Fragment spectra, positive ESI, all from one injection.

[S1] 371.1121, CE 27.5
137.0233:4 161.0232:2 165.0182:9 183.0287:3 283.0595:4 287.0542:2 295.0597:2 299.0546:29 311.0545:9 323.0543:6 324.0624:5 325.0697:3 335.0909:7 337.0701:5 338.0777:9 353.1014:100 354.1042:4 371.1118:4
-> Likely formula C20H18O7 ([M+H]+, ion C20H19O7+). Estimated probability 0.97.
Assigned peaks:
  137.0233: C7H5O3+
  165.0182: C8H5O4+
  299.0546: C16H11O6+ (C4H8O lost)
  311.0545: C17H11O6+ (C3H8O lost)
  323.0543: C18H11O6+ (C2H8O lost)
  335.0909: C20H15O5+ (2 H2O lost)
  337.0701: C19H13O6+ (CH6O lost)
  353.1014: C20H17O6+ (H2O lost)
  371.1118: precursor

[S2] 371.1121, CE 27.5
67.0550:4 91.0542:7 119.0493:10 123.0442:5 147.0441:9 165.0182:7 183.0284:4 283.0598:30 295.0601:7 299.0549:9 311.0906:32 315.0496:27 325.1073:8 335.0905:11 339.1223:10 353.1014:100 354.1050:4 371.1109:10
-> The ion is C20H19O7+. Estimated probability 1.00.
Assigned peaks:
  67.0550: C5H7+
  91.0542: C7H7+
  119.0493: C8H7O+
  123.0442: C7H7O2+
  147.0441: C9H7O2+
  165.0182: C8H5O4+
  183.0284: C8H7O5+
  283.0598: C16H11O5+ (C4H8O2 lost)
  295.0601: C17H11O5+ (C3H8O2 lost)
  299.0549: C16H11O6+ (C4H8O lost)
  311.0906: C18H15O5+ (C2H4O2 lost)
  315.0496: C16H11O7+ (C4H8 lost)
  325.1073: C19H17O5+ (CH2O2 lost)
  335.0905: C20H15O5+ (2 H2O lost)
  353.1014: C20H17O6+ (H2O lost)
  371.1109: precursor

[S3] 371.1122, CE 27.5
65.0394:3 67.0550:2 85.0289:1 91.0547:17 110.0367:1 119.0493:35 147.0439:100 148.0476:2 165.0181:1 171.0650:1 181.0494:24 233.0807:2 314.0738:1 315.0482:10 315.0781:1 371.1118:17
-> Likely formula C20H18O7 ([M+H]+, ion C20H19O7+). Estimated probability 0.73.
Assigned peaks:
  91.0547: C7H7+
  119.0493: C8H7O+
  147.0439: C9H7O2+
  181.0494: C9H9O4+
  371.1118: precursor
Structure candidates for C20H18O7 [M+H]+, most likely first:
  COc1cc(C=CC(=O)OC(=O)C=Cc2ccc(O)cc2)cc(OC)c1O 0.11
  COc1cc(C=CC(=O)Oc2ccc(C=CC(=O)O)cc2)cc(OC)c1O (in silico) 0.05
  COc1cc(C=CC(=O)O)cc(OC)c1OC(=O)C=Cc1ccc(O)cc1 (in silico) 0.03
  something else 0.81

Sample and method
Study organism: Cyperus rotundus
MS platform: Q Exactive
Data set: Reference metabolome of Cyperus rotundus, several tissues, redundant spectra removed
